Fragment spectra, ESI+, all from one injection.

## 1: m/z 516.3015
Major [>30%]: 101.0590 [C5H9O2+] 117.0539 [C5H9O3+] | Moderate [10-30%]: 161.0801 [C7H13O4+] | Minor [<10%]: 59.0487 [C3H7O+]
What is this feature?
Likely formula C22H42O12 ([M+NH4]+, ion C22H46NO12+). Elutes at 338 s.
Ranked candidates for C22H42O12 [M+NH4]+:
- 6% CCOC(=O)CCOCCOCCOCCOCCOCCOCCOCCOCC(=O)OC
- 5% COC(=O)COCCOCCOCCOCCOCCOCCOCCOCCOCC(C)=O (in silico)
- 3% COC(=O)CCCOCCOCCOCCOCCOCCOCCOCCOCC(=O)OC (in silico)
- 86% not listed

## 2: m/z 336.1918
Major [>30%]: 197.0914 [C9H13N2O3+] 274.1665 [C16H22N2O2+•] 318.1801 [C17H24N3O3+ (H2O lost)] 336.1901 [C17H26N3O4+ precursor] | Moderate [10-30%]: 147.0547 [C8H7N2O+] 167.0934 [C9H13NO2+•] 179.0809 [C9H11N2O2+] 180.0887 [C9H12N2O2+•] 181.0965 [C9H13N2O2+] 246.1354 [C14H18N2O2+•] 247.1426 [C14H19N2O2+ (C3H7NO2 lost)] 273.1589 [C16H21N2O2+ (CH5NO2 lost)] 275.1735 [C16H23N2O2+ (CH3NO2 lost)] 291.1693 [C16H23N2O3+ (CH3NO lost)] 301.1530 [C17H21N2O3+ (H2O + NH3 lost)] 303.1569 [C16H21N3O3+•] 319.1563 319.1939
Best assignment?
Likely formula C17H25N3O4 ([M+H]+, ion C17H26N3O4+). Elutes at 346 s.

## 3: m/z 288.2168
Major [>30%]: 214.1793 [C12H24NO2+ (C3H6O2 lost)] 228.1949 [C13H26NO2+ (C2H4O2 lost)] 288.2159 [C15H30NO4+ precursor] | Moderate [10-30%]: 116.0700 [C5H10NO2+] | Minor [<10%]: 52.9745 71.0851 85.0276 [C4H5O2+] 102.0542 [C4H8NO2+] 110.9195 130.0856 [C6H12NO2+] 132.0570 176.0905 [C7H14NO4+] 182.8363 229.1427 [C12H21O4+ (C3H9N lost)] 244.2607 263.9990 279.0212 282.0114
Identity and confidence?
The ion is C15H30NO4+. Likely class: Carboxylic acids and derivatives. Elutes at 350 s.

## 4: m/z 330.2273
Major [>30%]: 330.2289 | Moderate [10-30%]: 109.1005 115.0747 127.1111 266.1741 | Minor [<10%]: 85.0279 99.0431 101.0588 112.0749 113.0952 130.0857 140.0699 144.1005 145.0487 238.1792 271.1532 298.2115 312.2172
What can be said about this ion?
Unassigned. Elutes at 351 s.

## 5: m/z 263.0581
Major [>30%]: 245.0467 [C13H10ClN2O+ (H2O lost)] 263.0583 [C13H12ClN2O2+ precursor] | Minor [<10%]: 210.0779
Best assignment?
Clonixin, Cc1c(Cl)cccc1Nc1ncccc1C(=O)O; C13H11ClN2O2, [M+H]+. No standard was run. Elutes at 354 s.
Ranked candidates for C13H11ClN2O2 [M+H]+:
- 94% Clonixin, Cc1c(Cl)cccc1Nc1ncccc1C(=O)O
- 6% not listed

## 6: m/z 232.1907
Major [>30%]: 88.0751 [C4H10NO+] 171.1374 [C10H19O2+ (C2H7NO lost)] 232.1899 [C12H26NO3+ precursor] | Moderate [10-30%]: 106.0857 [C4H12NO2+] | Minor [<10%]: 70.0647 [C4H8N+] 89.0783 127.1112 [C8H15O+] 172.1407 214.0853
Which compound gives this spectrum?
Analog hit: Lauryl diethanolamide | CCCCCCCCCCCC(=O)N(CCO)CCO | [M+H]+ | delta -56.0626 | -C4H8. Ion C12H26NO3+, neutral C12H25NO3. Suggests C4H8 fewer (shorter chain). The link is tentative. Elutes at 369 s.

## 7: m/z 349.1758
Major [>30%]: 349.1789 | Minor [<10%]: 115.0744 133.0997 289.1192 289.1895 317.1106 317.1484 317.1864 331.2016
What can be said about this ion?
Unassigned. Elutes at 371 s.

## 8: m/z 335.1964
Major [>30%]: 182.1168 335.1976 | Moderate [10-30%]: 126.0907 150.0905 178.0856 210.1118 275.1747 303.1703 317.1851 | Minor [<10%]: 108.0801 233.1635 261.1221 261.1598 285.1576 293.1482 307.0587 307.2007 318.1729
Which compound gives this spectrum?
Unassigned. Elutes at 377 s.

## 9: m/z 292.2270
Major [>30%]: 292.2259 [C18H30NO2+ precursor] | Moderate [10-30%]: 200.1637 [C11H22NO2+ (C7H8 lost)] | Minor [<10%]: 91.0536 [C7H7+]
Annotation?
Likely formula C18H29NO2 ([M+H]+, ion C18H30NO2+). Elutes at 378 s.

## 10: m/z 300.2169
Major [>30%]: 99.0435 [C5H7O2+] 300.2165 [C16H30NO4+ precursor] | Moderate [10-30%]: 241.1428 [C13H21O4+ (C3H9N lost)] | Minor [<10%]: 85.0280 100.0467 158.1170 238.2162 242.1461 256.2265 [C15H30NO2+ (CO2 lost)] 283.2733
What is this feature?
The ion is C16H30NO4+. Likely class: Fatty Acyls. Elutes at 394 s.
Ranked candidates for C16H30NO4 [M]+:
- 24% [4-carboxy-3-[(E)-oct-2-enoyl]oxybutyl]-trimethylazanium, CCCCCC=CC(=O)OC(CC[N+](C)(C)C)CC(=O)O
- 76% not listed

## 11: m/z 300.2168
Major [>30%]: 99.0435 [C5H7O2+] 300.2168 [C16H30NO4+ precursor] | Moderate [10-30%]: 100.0468 241.1427 [C13H21O4+ (C3H9N lost)] | Minor [<10%]: 158.1169 242.1462 256.2261 268.2014 283.1690
Annotation?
The ion is C16H30NO4+. Likely class: Fatty Acyls. Elutes at 396 s.
Ranked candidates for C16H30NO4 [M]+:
- 24% [4-carboxy-3-[(E)-oct-2-enoyl]oxybutyl]-trimethylazanium, CCCCCC=CC(=O)OC(CC[N+](C)(C)C)CC(=O)O
- 76% not listed

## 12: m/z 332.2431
Major [>30%]: 88.0751 [C4H10NO+] 106.0856 [C4H12NO2+] 271.1893 [C15H27O4+ (C2H7NO lost)] 332.2437 [C17H34NO5+ precursor] | Moderate [10-30%]: 272.1927 | Minor [<10%]: 70.0646 [C4H8N+] 89.0782 107.0891 149.1318 167.1425 245.1740 300.2161 301.1466 301.2180 314.2317 [C17H32NO4+ (H2O lost)] 315.2345
What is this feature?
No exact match. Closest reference: Lauryl diethanolamide, CCCCCCCCCCCC(=O)N(CCO)CCO ([M+H]+ 288.2533), shifted by +43.9898 (+CO2). Formula C17H33NO5, [M+H]+. Suggests a carboxyl group added. The link is tentative. Elutes at 406 s.

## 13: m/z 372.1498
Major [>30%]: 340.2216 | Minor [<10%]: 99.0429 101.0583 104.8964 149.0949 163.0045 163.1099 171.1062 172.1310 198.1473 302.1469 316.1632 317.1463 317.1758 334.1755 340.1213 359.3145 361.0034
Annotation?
No annotation. Elutes at 407 s.

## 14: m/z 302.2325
Major [>30%]: 228.1947 [C13H26NO2+ (C3H6O2 lost)] 302.2336 [C16H32NO4+ precursor] | Moderate [10-30%]: 130.0855 [C6H12NO2+] | Minor [<10%]: 99.0427 116.0699 [C5H10NO2+] 190.1068 [C8H16NO4+] 282.0085 290.0128
What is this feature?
The ion is C16H32NO4+. Elutes at 430 s.

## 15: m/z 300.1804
Major [>30%]: 144.0651 [C6H10NO3+] 176.0912 [C7H14NO4+] 268.0528 | Moderate [10-30%]: 97.1005 [C7H13+] 116.0699 [C5H10NO2+] 125.0957 [C8H13O+] 158.0810 [C7H12NO3+] 240.1584 [C13H22NO3+ (C2H4O2 lost)] 287.9984 | Minor [<10%]: 98.0596 [C5H8NO+] 159.0651 219.9023 268.0969 268.1545 [C14H22NO4+ (CH4O lost)] 268.2009 268.2264 277.0060 282.2394
Identity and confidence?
The ion is C15H26NO5+. Likely class: Carboxylic acids and derivatives. Elutes at 440 s.

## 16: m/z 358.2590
Major [>30%]: 81.0697 [C6H9+] 137.1318 [C10H17+] 155.1424 [C10H19O+]
What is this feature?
The ion is C19H36NO5+. Elutes at 444 s.

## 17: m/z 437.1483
Major [>30%]: 207.0907 [C14H11N2+] 235.0967 [C14H11N4+ (*Cc1ccc(-c2ccccc2-c2nn[nH]n2)cc1)] | Moderate [10-30%]: 111.0553 [C5H7N2O+] 115.0748 [C6H11O2+] 190.0653 [C14H8N+] | Minor [<10%]: 180.0808 [C13H10N+] 405.2403
What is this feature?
Losartan carboxylic acid, CCCCc1nc(Cl)c(C(=O)O)n1Cc1ccc(-c2ccccc2-c2nn[nH]n2)cc1; C22H21ClN6O2, [M+H]+. No standard was run. Likely class: Benzene and substituted derivatives. Elutes at 451 s.
Ranked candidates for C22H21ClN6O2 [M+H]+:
- 94% Losartan carboxylic acid, CCCCc1nc(Cl)c(C(=O)O)n1Cc1ccc(-c2ccccc2-c2nn[nH]n2)cc1
- 6% not listed

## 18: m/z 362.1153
Major [>30%]: 121.0641 [C8H9O+] 138.9938 [C7H4ClO+ (*C(=O)c1ccc(Cl)cc1)] 276.0778 [C15H15ClNO2+ (*Oc1ccc(CCNC(=O)c2ccc(Cl)cc2)cc1)] 316.1089 [C18H19ClNO2+ (CH2O2 lost)] | Moderate [10-30%]: 161.0957 [C11H13O+] 330.2053 | Minor [<10%]: 72.9593 73.0479 90.8693 101.0596 126.0957 134.1278 179.1955 239.0877 245.9162 344.1031 [C19H19ClNO3+ (H2O lost)] 344.1607 344.2263
What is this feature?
[M+H]+, C19H20ClNO4, CC(C)(Oc1ccc(CCNC(=O)c2ccc(Cl)cc2)cc1)C(=O)O, bezafibrate [level 2]. Elutes at 455 s.

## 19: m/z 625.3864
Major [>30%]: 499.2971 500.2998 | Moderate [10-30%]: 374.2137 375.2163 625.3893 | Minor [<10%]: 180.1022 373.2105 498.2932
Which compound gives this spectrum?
No annotation. Elutes at 458 s.

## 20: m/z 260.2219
Major [>30%]: 88.0751 [C4H10NO+] 199.1685 [C12H23O2+ (C2H7NO lost)] 260.2211 [C14H30NO3+ precursor] | Moderate [10-30%]: 106.0857 [C4H12NO2+] | Minor [<10%]: 70.0648 144.1750 155.1420 185.0203 192.0560 216.0562 220.0511 231.9911 240.0561 242.2102 244.0512 248.0617 252.0563
Identity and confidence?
Likely formula C14H29NO3 ([M+H]+, ion C14H30NO3+). Likely class: Fatty Acyls. Elutes at 458 s.
Ranked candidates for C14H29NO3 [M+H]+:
- 30% N,N-bis(2-hydroxyethyl)decanamide, CCCCCCCCCC(=O)N(CCO)CCO
- 9% 2-(2-hydroxyethylamino)ethyl decanoate, CCCCCCCCCC(=O)OCCNCCO
- 61% not listed

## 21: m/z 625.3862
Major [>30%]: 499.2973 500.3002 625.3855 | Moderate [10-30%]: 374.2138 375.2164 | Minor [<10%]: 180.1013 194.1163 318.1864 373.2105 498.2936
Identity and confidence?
Unknown. Elutes at 460 s.

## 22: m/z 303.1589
Major [>30%]: 285.1474 [C18H21O3+ (H2O lost)] 303.1581 [C18H23O4+ precursor] | Minor [<10%]: 213.1622 229.1320 229.1572 233.0796 243.1372 257.1521 [C17H21O2+ (CH2O2 lost)] 259.1674 271.1695 279.0220 292.0293
What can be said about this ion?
Likely formula C18H22O4 ([M+H]+, ion C18H23O4+). Elutes at 475 s.
Ranked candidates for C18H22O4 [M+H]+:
- 5% CC1(C)CCCC2(C)c3cc(O)c(C(=O)O)cc3C(=O)CC12 (in silico)
- 5% Compound3 from S.guyanensis, CC1(C)C(=O)CCC2(C)c3cc(O)c(C(=O)O)cc3CCC12
- 4% CC1=C2C=C3CCC4C(C)(C)OC(=O)C4(C)C3CC2OC1=O
- 3% CC1=CC2c3c(cc(C)c(C(=O)O)c3O)OC(C)(C)C2CC1
- 83% not listed

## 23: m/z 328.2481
Major [>30%]: 99.0434 [C5H7O2+] 328.2520 | Moderate [10-30%]: 269.1741 [C15H25O4+ (C3H9N lost)]
Which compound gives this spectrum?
The ion is C18H34NO4+. Elutes at 475 s.

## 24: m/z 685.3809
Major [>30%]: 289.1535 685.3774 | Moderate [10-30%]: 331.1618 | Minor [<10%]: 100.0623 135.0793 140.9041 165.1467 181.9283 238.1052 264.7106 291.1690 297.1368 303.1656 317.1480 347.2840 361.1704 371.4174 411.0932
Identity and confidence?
Unknown. Elutes at 479 s.

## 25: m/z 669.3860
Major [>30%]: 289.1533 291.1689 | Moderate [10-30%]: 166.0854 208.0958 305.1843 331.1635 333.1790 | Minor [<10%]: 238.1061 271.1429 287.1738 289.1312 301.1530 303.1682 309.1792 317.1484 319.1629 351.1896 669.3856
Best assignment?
No confident match or formula. Elutes at 484 s.

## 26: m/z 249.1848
Major [>30%]: 167.1060 [C10H15O2+ (C6H10 lost)] 189.1630 [C14H21+ (C2H4O2 lost)] 231.1735 [C16H23O+ (H2O lost)] 249.1838 [C16H25O2+ precursor] | Moderate [10-30%]: 133.1005 [C10H13+] 179.1059 [C11H15O2+ (C5H10 lost)] 193.1215 [C12H17O2+ (C4H8 lost)] | Minor [<10%]: 69.0694 [C5H9+] 119.0849 [C9H11+] 121.1005 [C9H13+] 147.1161 [C11H15+] 149.0954 [C10H13O+] 161.0954 [C11H13O+ (C5H12O lost)] 165.0904 [C10H13O2+ (C6H12 lost)] 175.1111 [C12H15O+ (C4H10O lost)] 181.1216 [C11H17O2+ (C5H8 lost)] 189.1288 203.1785 [C15H23+ (CH2O2 lost)]
What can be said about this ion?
Likely formula C16H24O2 ([M+H]+, ion C16H25O2+). Elutes at 490 s.

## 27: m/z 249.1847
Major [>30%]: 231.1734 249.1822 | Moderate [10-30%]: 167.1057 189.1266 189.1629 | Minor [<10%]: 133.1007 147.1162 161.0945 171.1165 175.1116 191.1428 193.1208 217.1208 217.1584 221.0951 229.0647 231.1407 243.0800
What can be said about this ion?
Unknown. Elutes at 491 s.

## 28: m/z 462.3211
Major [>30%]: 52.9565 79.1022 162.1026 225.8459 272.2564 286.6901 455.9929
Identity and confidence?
Not annotated. Elutes at 491 s.

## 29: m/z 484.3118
Major [>30%]: 73.0643 [C4H9O+] 131.0697 [C6H11O3+] 145.0854 [C7H13O3+] | Minor [<10%]: 77.9656 87.0439 103.0130 141.8426 151.8268 153.1250 167.9648 188.1279 203.1289 208.7938 242.2842 262.0312 270.7183 479.9965 482.6909
Best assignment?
Likely formula C22H42O10 ([M+NH4]+, ion C22H46NO10+). Elutes at 505 s.

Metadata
Source given for the study: environmental samples
Mass spectrometer: LTQ Orbitrap Elite
Sample: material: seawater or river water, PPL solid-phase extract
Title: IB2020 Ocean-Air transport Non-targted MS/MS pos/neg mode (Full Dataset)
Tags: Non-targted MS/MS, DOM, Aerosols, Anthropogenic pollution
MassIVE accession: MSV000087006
